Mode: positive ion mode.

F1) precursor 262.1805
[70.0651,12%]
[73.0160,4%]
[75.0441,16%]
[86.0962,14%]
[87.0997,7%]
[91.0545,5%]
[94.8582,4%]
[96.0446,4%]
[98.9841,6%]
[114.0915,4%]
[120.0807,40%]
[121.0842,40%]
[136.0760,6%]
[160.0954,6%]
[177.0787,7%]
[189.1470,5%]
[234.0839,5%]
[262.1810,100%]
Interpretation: Main product ions: 120.0807 C8H10N+, 86.0962 C5H12N+, 75.0441 C3H7O2+. The ion is C16H24NO2+. Elutes at 5.7 min.

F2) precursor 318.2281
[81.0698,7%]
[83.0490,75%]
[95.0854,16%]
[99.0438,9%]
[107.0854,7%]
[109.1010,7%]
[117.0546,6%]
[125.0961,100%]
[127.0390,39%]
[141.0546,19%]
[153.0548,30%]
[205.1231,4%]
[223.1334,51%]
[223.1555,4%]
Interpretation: Main product ions: 125.0961 C8H13O+, 83.0490 C5H7O+. Tentative composition C16H32NO5+. Elutes at 5.7 min.

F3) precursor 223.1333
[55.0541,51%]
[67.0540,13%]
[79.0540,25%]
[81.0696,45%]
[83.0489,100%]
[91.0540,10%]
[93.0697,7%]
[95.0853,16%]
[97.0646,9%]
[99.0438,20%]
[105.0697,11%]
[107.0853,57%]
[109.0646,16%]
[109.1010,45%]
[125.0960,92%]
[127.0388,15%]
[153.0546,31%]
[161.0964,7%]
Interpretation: The ion is C13H19O3+. Possibly an in-source product of F2. Elutes at 5.7 min.

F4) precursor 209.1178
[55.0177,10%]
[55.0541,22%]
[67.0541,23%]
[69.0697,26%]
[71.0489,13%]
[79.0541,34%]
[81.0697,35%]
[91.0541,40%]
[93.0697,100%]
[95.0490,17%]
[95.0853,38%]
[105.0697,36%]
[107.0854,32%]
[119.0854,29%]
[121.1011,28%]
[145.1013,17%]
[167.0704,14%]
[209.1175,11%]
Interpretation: The ion is C12H17O3+. Elutes at 5.7 min.

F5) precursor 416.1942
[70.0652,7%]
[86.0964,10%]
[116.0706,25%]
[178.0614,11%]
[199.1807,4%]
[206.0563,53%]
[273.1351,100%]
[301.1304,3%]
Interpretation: Peaks explained: 273.1351 C14H17N4O2+, 206.0563 C9H8N3O3+, 178.0614 C8H8N3O2+, 116.0706 C5H10NO2+, 86.0964 C5H12N+, 70.0652 C4H8N+. Likely formula C20H25N5O5 ([M+H]+, ion C20H26N5O5+). Likely class: Carboxylic acids and derivatives. Elutes at 5.7 min.

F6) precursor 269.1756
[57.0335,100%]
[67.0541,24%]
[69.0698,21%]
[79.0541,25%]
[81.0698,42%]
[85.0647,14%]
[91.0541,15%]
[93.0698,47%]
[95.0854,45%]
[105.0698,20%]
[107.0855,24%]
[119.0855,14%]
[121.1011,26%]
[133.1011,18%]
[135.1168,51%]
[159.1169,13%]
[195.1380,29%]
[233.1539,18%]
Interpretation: The ion is C15H25O4+. Elutes at 5.7 min.

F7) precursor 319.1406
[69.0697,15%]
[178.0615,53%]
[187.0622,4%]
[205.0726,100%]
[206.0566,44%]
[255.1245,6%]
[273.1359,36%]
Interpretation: Fragment formulas: 255.1245 C14H15N4O+, 206.0566 C9H8N3O3+, 205.0726 C9H9N4O2+, 187.0622 C9H7N4O+, 178.0615 C8H8N3O2+, 69.0697 C5H9+. Likely formula C15H18N4O4 ([M+H]+, ion C15H19N4O4+). Likely class: Carboxylic acids and derivatives. Elutes at 5.8 min.

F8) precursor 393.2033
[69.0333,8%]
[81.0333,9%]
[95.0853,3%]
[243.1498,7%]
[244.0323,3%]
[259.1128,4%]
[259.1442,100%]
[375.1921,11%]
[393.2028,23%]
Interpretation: Likely formula C20H28N2O6 ([M+H]+, ion C20H29N2O6+). Likely class: Diazanaphthalenes. Elutes at 5.8 min.
Structure candidates for C20H28N2O6 [M+H]+, most likely first: Hunanamycin A, Cc1cc2c3c(c1C)C(C)(C)CCn3c(=O)c(=O)n2CC(O)C(O)C(O)CO, p=49% | Cc1cc2nc(OCC(O)C(O)C(O)CO)c(=O)n3c2c(c1C)C(C)(C)CC3, p=17% | none of these, p=34%

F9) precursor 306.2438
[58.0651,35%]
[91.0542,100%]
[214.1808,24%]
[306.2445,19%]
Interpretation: Assigned ions: 214.1808 C12H24NO2+, 91.0542 C7H7+, 58.0651 C3H8N+. Likely formula C19H32NO2 ([M]+, ion C19H32NO2+). Likely class: Benzene and substituted derivatives. Elutes at 5.8 min.
Structure candidates for C19H32NO2 [M]+, most likely first: C[N+](C)(CCCCCCCCCC(=O)O)Cc1ccccc1 (in silico), p=21% | none of these, p=79%

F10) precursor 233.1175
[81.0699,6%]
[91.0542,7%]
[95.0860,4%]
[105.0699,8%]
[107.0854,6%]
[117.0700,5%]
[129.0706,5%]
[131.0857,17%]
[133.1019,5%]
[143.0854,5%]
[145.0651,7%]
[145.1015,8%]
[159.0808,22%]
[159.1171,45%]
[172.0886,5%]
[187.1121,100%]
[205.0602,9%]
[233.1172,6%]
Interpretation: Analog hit: Dehydrocostus lactone | C=C1C(=O)OC2C1CCC(=C)C1CCC(=C)C12 | [M+H]+ | delta +1.9793 | +O -CH2. Ion C14H17O3+, neutral C14H16O3. The scaffold is a hypothesis. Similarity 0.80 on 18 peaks. Elutes at 5.8 min.

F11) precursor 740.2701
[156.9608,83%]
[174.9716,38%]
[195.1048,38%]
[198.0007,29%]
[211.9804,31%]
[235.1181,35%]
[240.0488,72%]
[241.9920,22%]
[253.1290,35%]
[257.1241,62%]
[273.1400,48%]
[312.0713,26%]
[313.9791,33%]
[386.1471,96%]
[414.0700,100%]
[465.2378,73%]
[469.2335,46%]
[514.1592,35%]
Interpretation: No confident match or formula. Elutes at 5.8 min.

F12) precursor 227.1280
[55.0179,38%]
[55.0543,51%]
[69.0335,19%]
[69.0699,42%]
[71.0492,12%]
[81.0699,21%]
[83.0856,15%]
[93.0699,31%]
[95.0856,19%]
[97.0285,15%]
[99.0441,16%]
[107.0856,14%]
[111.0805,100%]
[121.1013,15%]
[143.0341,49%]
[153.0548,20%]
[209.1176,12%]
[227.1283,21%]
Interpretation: The ion is C12H19O4+. Elutes at 5.9 min.

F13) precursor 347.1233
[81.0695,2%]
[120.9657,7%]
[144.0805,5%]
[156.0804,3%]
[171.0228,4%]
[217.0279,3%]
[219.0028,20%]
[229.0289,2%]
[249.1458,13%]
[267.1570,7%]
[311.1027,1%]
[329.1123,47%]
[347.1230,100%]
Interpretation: Peaks explained: 329.1123 C13H23NaO6P+, 249.1458 C13H22NaO3+, 219.0028 C5H9NaO6P+. Likely formula C13H25O7P ([M+Na]+, ion C13H25NaO7P+). Elutes at 5.9 min.

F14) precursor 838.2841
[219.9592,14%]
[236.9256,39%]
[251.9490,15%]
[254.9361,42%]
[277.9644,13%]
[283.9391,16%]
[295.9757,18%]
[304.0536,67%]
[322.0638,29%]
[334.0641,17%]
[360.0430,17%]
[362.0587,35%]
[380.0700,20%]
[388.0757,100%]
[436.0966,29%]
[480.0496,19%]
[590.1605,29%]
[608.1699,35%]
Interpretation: No confident match or formula. Elutes at 5.9 min.

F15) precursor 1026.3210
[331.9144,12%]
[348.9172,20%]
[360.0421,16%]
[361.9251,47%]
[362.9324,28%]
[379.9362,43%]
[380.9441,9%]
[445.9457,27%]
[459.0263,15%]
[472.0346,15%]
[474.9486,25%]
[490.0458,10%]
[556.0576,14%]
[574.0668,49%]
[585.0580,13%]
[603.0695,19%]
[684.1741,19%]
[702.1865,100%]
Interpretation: No annotation. Elutes at 5.9 min.

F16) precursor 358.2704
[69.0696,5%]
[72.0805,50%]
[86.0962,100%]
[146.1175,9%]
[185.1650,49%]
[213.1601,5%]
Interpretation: Likely formula C18H35N3O4 ([M+H]+, ion C18H36N3O4+). Likely class: Polypeptides. Elutes at 5.9 min.

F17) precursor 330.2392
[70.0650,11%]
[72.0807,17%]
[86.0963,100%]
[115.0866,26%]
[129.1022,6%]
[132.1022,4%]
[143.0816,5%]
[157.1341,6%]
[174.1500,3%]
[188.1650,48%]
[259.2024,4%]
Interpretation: Peaks explained: 188.1650 C10H22NO2+, 115.0866 C5H11N2O+, 86.0963 C5H12N+. Likely formula C16H31N3O4 ([M+H]+, ion C16H32N3O4+). Likely class: Polypeptides. Elutes at 5.9 min.

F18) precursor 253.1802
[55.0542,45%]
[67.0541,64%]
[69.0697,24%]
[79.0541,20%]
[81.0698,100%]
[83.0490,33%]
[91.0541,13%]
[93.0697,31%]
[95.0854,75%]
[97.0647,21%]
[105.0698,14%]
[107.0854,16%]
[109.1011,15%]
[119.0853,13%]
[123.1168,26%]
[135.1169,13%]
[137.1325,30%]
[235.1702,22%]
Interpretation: Assigned ions: 95.0854 C7H11+, 81.0698 C6H9+. The ion is C15H25O3+. Elutes at 5.9 min.

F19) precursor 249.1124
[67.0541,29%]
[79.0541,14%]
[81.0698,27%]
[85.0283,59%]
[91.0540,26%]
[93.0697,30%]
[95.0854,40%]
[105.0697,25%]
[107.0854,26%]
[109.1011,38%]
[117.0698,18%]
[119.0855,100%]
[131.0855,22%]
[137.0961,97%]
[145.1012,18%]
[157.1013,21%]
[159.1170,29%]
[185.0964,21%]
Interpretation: The ion is C14H17O4+. Elutes at 6.0 min.

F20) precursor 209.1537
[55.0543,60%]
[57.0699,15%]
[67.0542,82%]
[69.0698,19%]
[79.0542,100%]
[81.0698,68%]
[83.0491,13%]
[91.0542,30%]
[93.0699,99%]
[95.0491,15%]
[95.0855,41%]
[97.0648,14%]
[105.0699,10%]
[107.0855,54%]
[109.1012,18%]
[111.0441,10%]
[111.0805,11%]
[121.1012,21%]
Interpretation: The ion is C13H21O2+. Elutes at 6.0 min.

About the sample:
Organism or sample type: Streptomyces coelicolor
Instrument: Orbitrap ID-X
Preparation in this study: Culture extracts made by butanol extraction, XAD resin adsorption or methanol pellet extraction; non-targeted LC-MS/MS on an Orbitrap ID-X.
Method: Orbitrap ID-X LC-MS/MS
Extract: butanol
Project: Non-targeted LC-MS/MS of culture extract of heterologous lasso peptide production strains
